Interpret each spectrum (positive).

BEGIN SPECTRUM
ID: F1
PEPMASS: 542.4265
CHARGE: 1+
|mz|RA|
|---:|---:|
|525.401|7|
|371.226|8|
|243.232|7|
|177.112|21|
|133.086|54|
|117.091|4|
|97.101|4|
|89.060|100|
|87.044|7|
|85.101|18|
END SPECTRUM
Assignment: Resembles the [M+NH4]+ spectrum of Polidocanol (CCCCCCCCCCCCOCCOCCOCCOCCOCCOCCOCCOCCOCCO, m/z 600.4681); the precursor differs by -C3H6O. That gives C27H56O9 ([M+NH4]+). The formula is firmer than the structure. Observed at 6.1 min.
Peaks: 525.401 C27H57O9+ (loss of NH3) | 243.232 C15H31O2+ | 177.112 C8H17O4+ | 133.086 C6H13O3+ | 117.091 C6H13O2+ | 97.101 C7H13+ | 89.060 C4H9O2+ | 87.044 C4H7O2+ | 85.101 C6H13+

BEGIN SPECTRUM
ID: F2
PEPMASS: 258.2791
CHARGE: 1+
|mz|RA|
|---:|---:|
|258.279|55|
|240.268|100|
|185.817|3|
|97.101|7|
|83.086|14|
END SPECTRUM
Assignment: Likely formula C16H35NO ([M+H]+, ion C16H36NO+). Observed at 5.3 min.
Chance of each structure for C16H35NO [M+H]+: 1-aminohexadecan-2-ol, CCCCCCCCCCCCCCC(O)CN, p=43% | something else, p=57%
Peaks: 258.279 C16H36NO+ (precursor) | 240.268 C16H34N+ (loss of H2O) | 97.101 C7H13+ | 83.086 C6H11+

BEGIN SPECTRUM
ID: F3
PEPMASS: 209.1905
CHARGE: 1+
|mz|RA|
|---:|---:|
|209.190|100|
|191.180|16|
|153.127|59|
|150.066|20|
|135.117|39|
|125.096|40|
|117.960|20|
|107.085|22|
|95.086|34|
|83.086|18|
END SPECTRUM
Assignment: The ion is C14H25O+. Observed at 5.6 min.
Peaks: 209.190 C14H25O+ (precursor) | 191.180 C14H23+ (loss of H2O) | 153.127 C10H17O+ (loss of C4H8) | 135.117 C10H15+ (loss of C4H10O) | 125.096 C8H13O+ (loss of C6H12) | 107.085 C8H11+ | 95.086 C7H11+ | 83.086 C6H11+

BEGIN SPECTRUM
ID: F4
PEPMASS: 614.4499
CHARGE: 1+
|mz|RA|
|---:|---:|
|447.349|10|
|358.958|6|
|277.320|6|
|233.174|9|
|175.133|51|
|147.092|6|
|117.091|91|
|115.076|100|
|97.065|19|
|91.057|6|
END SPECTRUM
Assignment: Likely formula C30H60O11 ([M+NH4]+, ion C30H64NO11+). Observed at 5.5 min.
Chance of each structure for C30H60O11 [M+NH4]+: CC(O)COC(C)COC(C)COC(C)COC(C)COC(C)COC(C)COC(C)COC(C)COCC1CO1 (in silico), p=14% | CC(CO)OCC(C)OCC(C)OCC(C)OCC(C)OCC(C)OCC(C)OCC(C)OCC(C)OCC1CO1 (in silico), p=3% | something else, p=83%
Peaks: 233.174 C12H25O4+ | 175.133 C9H19O3+ | 117.091 C6H13O2+ | 115.076 C6H11O2+ | 97.065 C6H9O+

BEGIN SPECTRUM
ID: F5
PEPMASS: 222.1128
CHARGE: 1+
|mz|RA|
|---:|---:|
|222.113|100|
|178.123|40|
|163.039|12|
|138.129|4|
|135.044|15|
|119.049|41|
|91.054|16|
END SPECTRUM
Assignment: The ion is C12H16NO3+. Observed at 0.9 min.
Peaks: 222.113 C12H16NO3+ (precursor) | 178.123 C11H16NO+ (loss of CO2) | 163.039 C9H7O3+ (loss of C3H9N) | 135.044 C8H7O2+ (loss of C4H9NO) | 119.049 C8H7O+ | 91.054 C7H7+

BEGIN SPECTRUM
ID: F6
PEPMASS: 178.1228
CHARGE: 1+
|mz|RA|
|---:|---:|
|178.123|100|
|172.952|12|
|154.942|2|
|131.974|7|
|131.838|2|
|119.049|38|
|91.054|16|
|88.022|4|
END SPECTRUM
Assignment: The ion is C11H16NO+. Observed at 1.8 min.
Peaks: 178.123 C11H16NO+ (precursor) | 119.049 C8H7O+ (loss of C3H9N) | 91.054 C7H7+ (loss of C4H9NO)

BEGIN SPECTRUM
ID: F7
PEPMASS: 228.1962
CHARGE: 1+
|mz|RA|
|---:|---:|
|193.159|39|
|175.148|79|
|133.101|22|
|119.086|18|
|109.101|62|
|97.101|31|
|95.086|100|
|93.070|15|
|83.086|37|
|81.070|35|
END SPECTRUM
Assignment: The ion is C13H26NO2+. Observed at 5.5 min.
Peaks: 193.159 C13H21O+ (loss of H2O + NH3) | 175.148 C13H19+ (loss of 2 H2O + NH3) | 133.101 C10H13+ (loss of C3H13NO2) | 119.086 C9H11+ | 109.101 C8H13+ | 97.101 C7H13+ | 95.086 C7H11+ | 93.070 C7H9+ | 83.086 C6H11+ | 81.070 C6H9+

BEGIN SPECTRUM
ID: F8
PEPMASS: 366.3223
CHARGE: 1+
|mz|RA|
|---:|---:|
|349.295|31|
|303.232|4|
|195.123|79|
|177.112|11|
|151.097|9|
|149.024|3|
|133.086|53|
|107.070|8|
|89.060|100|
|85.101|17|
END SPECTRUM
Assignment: Likely formula C19H40O5 ([M+NH4]+, ion C19H44NO5+). Observed at 6.1 min.
Chance of each structure for C19H40O5 [M+NH4]+: 2-[2-[2-(2-undecoxyethoxy)ethoxy]ethoxy]ethanol, CCCCCCCCCCCOCCOCCOCCOCCO, p=49% | something else, p=51%
Peaks: 349.295 C19H41O5+ (loss of NH3) | 195.123 C8H19O5+ | 151.097 C6H15O4+ | 107.070 C4H11O3+ | 85.101 C6H13+

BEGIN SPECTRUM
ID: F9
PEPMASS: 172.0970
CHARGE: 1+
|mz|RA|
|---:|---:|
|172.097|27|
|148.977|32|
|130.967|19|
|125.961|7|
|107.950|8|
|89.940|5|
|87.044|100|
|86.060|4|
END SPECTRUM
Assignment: The ion is C8H14NO3+. May be an in-source fragment. Observed at 3.3 min.
Peaks: 172.097 C8H14NO3+ (precursor) | 87.044 C4H7O2+ (loss of C4H7NO) | 86.060 C4H8NO+ (loss of C4H6O2)

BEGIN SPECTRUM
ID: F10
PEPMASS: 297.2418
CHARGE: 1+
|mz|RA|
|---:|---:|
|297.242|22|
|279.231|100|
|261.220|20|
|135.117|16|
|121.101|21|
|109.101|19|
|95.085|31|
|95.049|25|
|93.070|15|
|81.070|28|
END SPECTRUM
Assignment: The ion is C18H33O3+. Observed at 6.0 min.
Peaks: 297.242 C18H33O3+ (precursor) | 279.231 C18H31O2+ (loss of H2O) | 261.220 C18H29O+ (loss of 2 H2O) | 135.117 C10H15+ | 121.101 C9H13+ | 109.101 C8H13+ | 95.085 C7H11+ | 95.049 C6H7O+ | 93.070 C7H9+ | 81.070 C6H9+

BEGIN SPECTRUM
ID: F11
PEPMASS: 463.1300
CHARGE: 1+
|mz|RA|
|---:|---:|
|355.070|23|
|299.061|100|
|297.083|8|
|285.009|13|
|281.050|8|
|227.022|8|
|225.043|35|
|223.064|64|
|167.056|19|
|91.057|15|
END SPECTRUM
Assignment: The ion is C23H22F3N2O3S+. Observed at 6.2 min.
Peaks: 299.061 C16H13NO3S+• | 91.057 C4H11S+

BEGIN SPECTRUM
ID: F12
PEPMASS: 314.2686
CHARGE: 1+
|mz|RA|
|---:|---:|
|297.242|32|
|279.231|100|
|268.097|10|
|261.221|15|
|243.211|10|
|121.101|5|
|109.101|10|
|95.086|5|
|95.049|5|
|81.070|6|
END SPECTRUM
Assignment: The ion is C18H36NO3+. Observed at 6.0 min.
Peaks: 297.242 C18H33O3+ (loss of NH3) | 279.231 C18H31O2+ (loss of H2O + NH3) | 261.221 C18H29O+ (loss of 2 H2O + NH3) | 243.211 C18H27+ (loss of H9NO3) | 121.101 C9H13+ | 109.101 C8H13+ | 95.086 C7H11+ | 95.049 C6H7O+ | 81.070 C6H9+

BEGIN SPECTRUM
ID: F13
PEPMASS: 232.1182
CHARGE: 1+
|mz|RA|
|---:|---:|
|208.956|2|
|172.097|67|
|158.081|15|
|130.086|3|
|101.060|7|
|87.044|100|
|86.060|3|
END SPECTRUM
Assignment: Likely formula C10H17NO5 ([M+H]+, ion C10H18NO5+). Likely class: Carboxylic acids and derivatives. Observed at 3.3 min.
Chance of each structure for C10H17NO5 [M+H]+: 2-[acetyl(2-acetyloxyethyl)amino]ethyl acetate, CC(=O)OCCN(CCOC(C)=O)C(C)=O, p=32% | something else, p=68%
Peaks: 172.097 C8H14NO3+ (loss of C2H4O2) | 158.081 C7H12NO3+ (loss of C3H6O2) | 101.060 C5H9O2+ | 87.044 C4H7O2+

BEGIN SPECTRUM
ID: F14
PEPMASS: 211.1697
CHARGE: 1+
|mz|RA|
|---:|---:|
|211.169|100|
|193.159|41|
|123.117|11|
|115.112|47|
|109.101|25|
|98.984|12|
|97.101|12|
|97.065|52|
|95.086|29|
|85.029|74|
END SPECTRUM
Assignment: The ion is C13H23O2+. Observed at 5.8 min.
Peaks: 211.169 C13H23O2+ (precursor) | 193.159 C13H21O+ (loss of H2O) | 123.117 C9H15+ (loss of C4H8O2) | 115.112 C7H15O+ (loss of C6H8O) | 109.101 C8H13+ | 97.101 C7H13+ | 97.065 C6H9O+ | 95.086 C7H11+ | 85.029 C4H5O2+

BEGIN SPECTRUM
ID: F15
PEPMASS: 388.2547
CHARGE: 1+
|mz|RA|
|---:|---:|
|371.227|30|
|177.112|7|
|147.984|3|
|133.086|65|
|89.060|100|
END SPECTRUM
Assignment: [M+NH4]+ of C16H34O9: Octaethylene glycol, OCCOCCOCCOCCOCCOCCOCCOCCO. Observed at 2.7 min.
Chance of each structure for C16H34O9 [M+NH4]+: Octaethylene glycol, OCCOCCOCCOCCOCCOCCOCCOCCO, p=91% | something else, p=9%
Peaks: 371.227 C16H35O9+ (loss of NH3) | 177.112 C8H17O4+ (*CCOCCOCCOCCO) | 133.086 C6H13O3+ (*CCOCCOCCO) | 89.060 C4H9O2+ (*CCOCCO)

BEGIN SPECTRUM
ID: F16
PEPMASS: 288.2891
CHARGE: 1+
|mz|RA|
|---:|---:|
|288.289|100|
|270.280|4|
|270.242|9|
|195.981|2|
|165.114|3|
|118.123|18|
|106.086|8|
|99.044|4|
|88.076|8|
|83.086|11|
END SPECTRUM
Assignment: The ion is C17H38NO2+. Observed at 5.4 min.
Peaks: 288.289 C17H38NO2+ (precursor) | 270.280 C17H36NO+ (loss of H2O) | 83.086 C6H11+

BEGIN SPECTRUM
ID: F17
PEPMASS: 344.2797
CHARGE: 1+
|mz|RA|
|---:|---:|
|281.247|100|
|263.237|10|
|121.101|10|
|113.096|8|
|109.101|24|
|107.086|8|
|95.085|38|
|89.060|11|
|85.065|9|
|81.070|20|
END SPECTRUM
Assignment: The ion is C19H38NO4+. Observed at 6.1 min.
Peaks: 281.247 C18H33O2+ (loss of CH5NO2) | 263.237 C18H31O+ (loss of CH7NO3) | 121.101 C9H13+ | 113.096 C7H13O+ | 109.101 C8H13+ | 107.086 C8H11+ | 95.085 C7H11+ | 85.065 C5H9O+ | 81.070 C6H9+

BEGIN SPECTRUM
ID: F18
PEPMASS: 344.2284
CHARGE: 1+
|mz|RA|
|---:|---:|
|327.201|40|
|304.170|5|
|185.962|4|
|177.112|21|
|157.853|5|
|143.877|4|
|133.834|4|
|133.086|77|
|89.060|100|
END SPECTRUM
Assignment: [M+NH4]+ of C14H30O8: heptaethylene glycol, OCCOCCOCCOCCOCCOCCOCCO. Observed at 2.6 min.
Chance of each structure for C14H30O8 [M+NH4]+: heptaethylene glycol, OCCOCCOCCOCCOCCOCCOCCO, p=95% | something else, p=5%
Peaks: 327.201 C14H31O8+ (loss of NH3) | 177.112 C8H17O4+ (*CCOCCOCCOCCO) | 133.086 C6H13O3+ (*CCOCCOCCO) | 89.060 C4H9O2+ (*CCOCCO)

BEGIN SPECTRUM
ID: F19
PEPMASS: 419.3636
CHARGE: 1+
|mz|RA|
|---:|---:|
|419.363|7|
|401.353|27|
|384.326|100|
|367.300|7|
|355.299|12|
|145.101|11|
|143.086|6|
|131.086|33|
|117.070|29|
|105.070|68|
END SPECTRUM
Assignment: Likely formula C26H46N2O2 ([M+H]+, ion C26H47N2O2+). Observed at 5.4 min.
Peaks: 419.363 C26H47N2O2+ (precursor) | 401.353 C26H45N2O+ (loss of H2O) | 384.326 C26H42NO+ (loss of H2O + NH3) | 355.299 C25H39O+ (loss of CH8N2O) | 145.101 C11H13+ | 143.086 C11H11+ | 131.086 C10H11+ | 117.070 C9H9+ | 105.070 C8H9+

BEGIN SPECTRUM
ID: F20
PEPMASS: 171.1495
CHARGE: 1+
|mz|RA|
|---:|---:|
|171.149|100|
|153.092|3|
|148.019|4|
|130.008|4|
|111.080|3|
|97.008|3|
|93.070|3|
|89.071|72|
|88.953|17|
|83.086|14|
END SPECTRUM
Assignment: Likely formula C9H18N2O ([M+H]+, ion C9H19N2O+). Observed at 1.9 min.
Chance of each structure for C9H18N2O [M+H]+: 2-amino-N-cyclohexylpropanamide, CC(N)C(=O)NC1CCCCC1, p=8% | 2-(methylamino)-N-(1-methylcyclopentyl)acetamide, CNCC(=O)NC1(C)CCCC1, p=4% | 1-Cyclohexyl-3-ethylurea, CCNC(=O)NC1CCCCC1, p=4% | something else, p=84%
Peaks: 171.149 C9H19N2O+ (precursor) | 93.070 C7H9+ (loss of C2H10N2O) | 89.071 C3H9N2O+ (loss of C6H10) | 83.086 C6H11+ (loss of C3H8N2O)

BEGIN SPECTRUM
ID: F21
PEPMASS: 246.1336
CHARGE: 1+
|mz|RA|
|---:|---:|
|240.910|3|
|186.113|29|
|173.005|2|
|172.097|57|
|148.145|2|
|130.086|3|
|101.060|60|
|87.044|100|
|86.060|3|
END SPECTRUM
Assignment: Likely formula C11H19NO5 ([M+H]+, ion C11H20NO5+). Observed at 3.5 min.
Chance of each structure for C11H19NO5 [M+H]+: CCC(=O)OCCN(CCOC(C)=O)C(C)=O (in silico), p=14% | CCC(=O)N(CCOC(C)=O)CCOC(C)=O (in silico), p=5% | something else, p=81%
Peaks: 186.113 C9H16NO3+ (loss of C2H4O2) | 172.097 C8H14NO3+ (loss of C3H6O2) | 101.060 C5H9O2+ | 87.044 C4H7O2+

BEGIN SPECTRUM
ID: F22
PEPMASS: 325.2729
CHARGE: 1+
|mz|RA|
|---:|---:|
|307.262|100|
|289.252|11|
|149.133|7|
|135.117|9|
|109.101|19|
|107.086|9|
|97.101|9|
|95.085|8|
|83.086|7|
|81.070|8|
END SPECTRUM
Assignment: The ion is C20H37O3+. Observed at 6.1 min.
Peaks: 307.262 C20H35O2+ (loss of H2O) | 289.252 C20H33O+ (loss of 2 H2O) | 149.133 C11H17+ | 135.117 C10H15+ | 109.101 C8H13+ | 107.086 C8H11+ | 97.101 C7H13+ | 95.085 C7H11+ | 83.086 C6H11+ | 81.070 C6H9+

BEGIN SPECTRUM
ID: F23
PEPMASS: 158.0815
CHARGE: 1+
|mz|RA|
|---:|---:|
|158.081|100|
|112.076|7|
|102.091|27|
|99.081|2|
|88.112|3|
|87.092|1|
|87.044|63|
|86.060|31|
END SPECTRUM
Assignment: The ion is C7H12NO3+. Observed at 5.8 min.
Peaks: 158.081 C7H12NO3+ (precursor) | 112.076 C6H10NO+ (loss of CH2O2) | 102.091 C5H12NO+ (loss of C2O2) | 87.044 C4H7O2+ (loss of C3H5NO) | 86.060 C4H8NO+ (loss of C3H4O2)

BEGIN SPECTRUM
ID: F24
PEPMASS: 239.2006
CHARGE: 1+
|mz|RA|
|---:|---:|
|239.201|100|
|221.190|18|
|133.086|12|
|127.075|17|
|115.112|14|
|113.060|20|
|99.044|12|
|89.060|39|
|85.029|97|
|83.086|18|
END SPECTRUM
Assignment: The ion is C15H27O2+. Observed at 6.1 min.
Peaks: 239.201 C15H27O2+ (precursor) | 221.190 C15H25O+ (loss of H2O) | 127.075 C7H11O2+ | 115.112 C7H15O+ | 113.060 C6H9O2+ | 99.044 C5H7O2+ | 85.029 C4H5O2+ | 83.086 C6H11+

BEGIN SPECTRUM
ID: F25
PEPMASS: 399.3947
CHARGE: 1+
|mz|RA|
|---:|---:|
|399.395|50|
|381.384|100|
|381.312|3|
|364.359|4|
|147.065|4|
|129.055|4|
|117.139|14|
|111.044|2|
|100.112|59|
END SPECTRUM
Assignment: Likely formula C24H50N2O2 ([M+H]+, ion C24H51N2O2+). Observed at 5.4 min.
Chance of each structure for C24H50N2O2 [M+H]+: N-(6-aminohexyl)-12-hydroxyoctadecanamide, CCCCCCC(O)CCCCCCCCCCC(=O)NCCCCCCN, p=30% | CCCCCCCCCCCCCCCC(O)CC(=O)NCCCCCCN (in silico), p=4% | CCCCCCCCC(O)CCCCCCCCC(=O)NCCCCCCN (in silico), p=3% | something else, p=63%
Peaks: 399.395 C24H51N2O2+ (precursor) | 381.384 C24H49N2O+ (loss of H2O) | 117.139 C6H17N2+ | 100.112 C6H14N+

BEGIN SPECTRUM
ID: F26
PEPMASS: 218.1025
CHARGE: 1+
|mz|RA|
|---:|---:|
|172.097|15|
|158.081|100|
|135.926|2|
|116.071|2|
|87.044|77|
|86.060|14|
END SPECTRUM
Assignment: Likely formula C9H15NO5 ([M+H]+, ion C9H16NO5+). Observed at 5.2 min.
Peaks: 172.097 C8H14NO3+ (loss of CH2O2) | 158.081 C7H12NO3+ (loss of C2H4O2) | 87.044 C4H7O2+ | 86.060 C4H8NO+

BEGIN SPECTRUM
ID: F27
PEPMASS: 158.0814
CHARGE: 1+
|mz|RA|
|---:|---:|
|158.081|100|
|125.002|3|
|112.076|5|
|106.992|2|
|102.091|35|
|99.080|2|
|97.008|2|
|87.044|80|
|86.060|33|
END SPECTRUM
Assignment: Ion formula probably C7H12NO3+. Observed at 5.4 min.
Peaks: 158.081 C7H12NO3+ (precursor) | 112.076 C6H10NO+ (loss of CH2O2) | 102.091 C5H12NO+ (loss of C2O2) | 87.044 C4H7O2+ (loss of C3H5NO) | 86.060 C4H8NO+ (loss of C3H4O2)

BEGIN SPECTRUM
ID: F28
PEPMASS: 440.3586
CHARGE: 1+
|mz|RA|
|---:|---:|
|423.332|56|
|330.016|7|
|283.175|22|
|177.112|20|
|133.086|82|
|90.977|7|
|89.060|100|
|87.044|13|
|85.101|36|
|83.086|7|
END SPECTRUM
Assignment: Likely formula C22H46O7 ([M+NH4]+, ion C22H50NO7+). Likely class: Organooxygen compounds. Observed at 5.9 min.
Chance of each structure for C22H46O7 [M+NH4]+: CCCCCCCCCCOCCOCCOCCOCCOCCOCCO, p=45% | CC(C)CCCCCCCOCCOCCOCCOCCOCCOCCO, p=6% | something else, p=49%
Peaks: 423.332 C22H47O7+ (loss of NH3) | 283.175 C12H27O7+ | 177.112 C8H17O4+ | 133.086 C6H13O3+ | 89.060 C4H9O2+ | 87.044 C4H7O2+ | 85.101 C6H13+ | 83.086 C6H11+

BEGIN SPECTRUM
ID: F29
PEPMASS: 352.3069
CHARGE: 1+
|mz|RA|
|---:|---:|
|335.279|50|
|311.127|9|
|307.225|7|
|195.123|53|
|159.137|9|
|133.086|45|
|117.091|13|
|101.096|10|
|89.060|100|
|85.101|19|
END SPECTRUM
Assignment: Likely formula C18H38O5 ([M+NH4]+, ion C18H42NO5+). Observed at 6.0 min.
Chance of each structure for C18H38O5 [M+NH4]+: 2-[2-[2-(2-decoxyethoxy)ethoxy]ethoxy]ethanol, CCCCCCCCCCOCCOCCOCCOCCO, p=37% | 2-[2-[2-[2-(8-methylnonoxy)ethoxy]ethoxy]ethoxy]ethanol, CC(C)CCCCCCCOCCOCCOCCOCCO, p=5% | something else, p=58%
Peaks: 335.279 C18H39O5+ (loss of NH3) | 195.123 C8H19O5+ | 159.137 C9H19O2+ | 117.091 C6H13O2+ | 101.096 C6H13O+ | 85.101 C6H13+

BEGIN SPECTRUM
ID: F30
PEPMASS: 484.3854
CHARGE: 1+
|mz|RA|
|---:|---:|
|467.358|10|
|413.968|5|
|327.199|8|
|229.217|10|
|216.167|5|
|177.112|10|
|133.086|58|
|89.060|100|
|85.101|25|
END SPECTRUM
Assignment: Likely formula C24H50O8 ([M+NH4]+, ion C24H54NO8+). Observed at 5.9 min.
Chance of each structure for C24H50O8 [M+NH4]+: CCCCCCCCCCOCCOCCOCCOCCOCCOCCOCCO, p=49% | CC(C)CCCCCCCOCCOCCOCCOCCOCCOCCOCCO, p=4% | something else, p=47%
Peaks: 467.358 C24H51O8+ (loss of NH3) | 229.217 C14H29O2+ | 177.112 C8H17O4+ | 133.086 C6H13O3+ | 89.060 C4H9O2+ | 85.101 C6H13+

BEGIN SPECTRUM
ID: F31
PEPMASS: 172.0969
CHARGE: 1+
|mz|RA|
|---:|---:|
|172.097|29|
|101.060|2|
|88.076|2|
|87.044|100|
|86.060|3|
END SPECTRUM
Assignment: The ion is C8H14NO3+. Observed at 5.4 min.
Peaks: 172.097 C8H14NO3+ (precursor) | 87.044 C4H7O2+ (loss of C4H7NO)

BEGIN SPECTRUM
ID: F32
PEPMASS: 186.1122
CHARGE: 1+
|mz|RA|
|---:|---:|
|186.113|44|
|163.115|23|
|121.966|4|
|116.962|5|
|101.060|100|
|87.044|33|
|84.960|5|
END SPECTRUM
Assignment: The ion is C9H16NO3+. Observed at 5.3 min.
Peaks: 186.113 C9H16NO3+ (precursor) | 101.060 C5H9O2+ (loss of C4H7NO) | 87.044 C4H7O2+ (loss of C5H9NO)

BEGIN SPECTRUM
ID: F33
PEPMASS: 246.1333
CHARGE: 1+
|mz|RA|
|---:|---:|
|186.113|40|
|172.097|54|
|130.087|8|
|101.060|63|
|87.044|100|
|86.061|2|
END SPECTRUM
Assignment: Likely formula C11H19NO5 ([M+H]+, ion C11H20NO5+). Observed at 6.0 min.
Chance of each structure for C11H19NO5 [M+H]+: CCC(=O)OCCN(CCOC(C)=O)C(C)=O (in silico), p=14% | CCC(=O)N(CCOC(C)=O)CCOC(C)=O (in silico), p=5% | something else, p=81%
Peaks: 186.113 C9H16NO3+ (loss of C2H4O2) | 172.097 C8H14NO3+ (loss of C3H6O2) | 130.087 C6H12NO2+ | 101.060 C5H9O2+ | 87.044 C4H7O2+

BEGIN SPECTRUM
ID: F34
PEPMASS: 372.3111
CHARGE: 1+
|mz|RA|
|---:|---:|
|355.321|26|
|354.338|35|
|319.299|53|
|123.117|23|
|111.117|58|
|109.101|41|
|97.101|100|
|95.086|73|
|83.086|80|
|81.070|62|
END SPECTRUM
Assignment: Likely formula C21H38O4 ([M+NH4]+, ion C21H42NO4+). Observed at 6.0 min.
Peaks: 123.117 C9H15+ | 111.117 C8H15+ | 109.101 C8H13+ | 97.101 C7H13+ | 95.086 C7H11+ | 83.086 C6H11+ | 81.070 C6H9+

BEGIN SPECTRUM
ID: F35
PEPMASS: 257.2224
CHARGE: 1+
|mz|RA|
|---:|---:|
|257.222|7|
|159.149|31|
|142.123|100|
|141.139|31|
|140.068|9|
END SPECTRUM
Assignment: Likely formula C14H28N2O2 ([M+H]+, ion C14H29N2O2+). Observed at 4.9 min.
Chance of each structure for C14H28N2O2 [M+H]+: N-[2-(hexanoylamino)ethyl]hexanamide, CCCCCC(=O)NCCNC(=O)CCCCC, p=36% | 2-ethyl-N-[2-(2-ethylbutanoylamino)ethyl]butanamide, CCC(CC)C(=O)NCCNC(=O)C(CC)CC, p=6% | something else, p=58%
Peaks: 257.222 C14H29N2O2+ (precursor) | 159.149 C8H19N2O+ (loss of C6H10O) | 142.123 C8H16NO+ | 141.139 C8H17N2+

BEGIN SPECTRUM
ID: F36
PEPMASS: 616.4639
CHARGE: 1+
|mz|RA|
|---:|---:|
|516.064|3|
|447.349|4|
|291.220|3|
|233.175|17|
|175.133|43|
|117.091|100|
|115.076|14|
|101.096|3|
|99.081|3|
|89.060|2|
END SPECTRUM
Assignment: [M+NH4]+ of C30H62O11: PPG (10), CC(O)COC(C)COC(C)COC(C)COC(C)COC(C)COC(C)COC(C)COC(C)COC(C)CO, or an isomer much like it. Observed at 5.4 min.
Chance of each structure for C30H62O11 [M+NH4]+: PPG (10), CC(O)COC(C)COC(C)COC(C)COC(C)COC(C)COC(C)COC(C)COC(C)COC(C)CO, p=48% | CC(O)COC(C)COC(C)COC(C)COC(C)COCC(C)OCC(C)OCC(C)OCC(C)OCC(C)O, p=10% | something else, p=42%
Peaks: 233.175 C12H25O4+ | 175.133 C9H19O3+ | 117.091 C6H13O2+ | 115.076 C6H11O2+

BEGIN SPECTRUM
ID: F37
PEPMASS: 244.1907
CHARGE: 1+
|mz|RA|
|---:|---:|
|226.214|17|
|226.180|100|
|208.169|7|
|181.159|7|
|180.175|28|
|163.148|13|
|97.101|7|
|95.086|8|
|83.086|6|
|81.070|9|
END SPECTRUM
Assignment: Likely formula C13H25NO3 ([M+H]+, ion C13H26NO3+). Observed at 4.7 min.
Chance of each structure for C13H25NO3 [M+H]+: 13-amino-13-oxotridecanoic acid, NC(=O)CCCCCCCCCCCC(=O)O (in silico), p=21% | something else, p=79%
Peaks: 226.180 C13H24NO2+ (loss of H2O) | 208.169 C13H22NO+ (loss of 2 H2O) | 181.159 C12H21O+ (loss of CH5NO2) | 180.175 C12H22N+ (loss of CH2O2 + H2O) | 163.148 C12H19+ (loss of CH7NO3) | 97.101 C7H13+ | 95.086 C7H11+ | 83.086 C6H11+ | 81.070 C6H9+

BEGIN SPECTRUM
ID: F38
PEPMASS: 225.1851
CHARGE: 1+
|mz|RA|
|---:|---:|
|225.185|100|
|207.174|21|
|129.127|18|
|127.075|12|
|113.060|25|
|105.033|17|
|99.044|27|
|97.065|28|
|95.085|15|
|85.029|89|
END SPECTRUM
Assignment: The ion is C14H25O2+. Observed at 6.0 min.
Peaks: 225.185 C14H25O2+ (precursor) | 207.174 C14H23O+ (loss of H2O) | 129.127 C8H17O+ (loss of C6H8O) | 127.075 C7H11O2+ (loss of C7H14) | 113.060 C6H9O2+ | 99.044 C5H7O2+ | 97.065 C6H9O+ | 95.085 C7H11+ | 85.029 C4H5O2+

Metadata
Acquired on: Q Exactive
Run type: blank
Data set: Coral reef DOM - REACTOME Hawaii 2017
Accession: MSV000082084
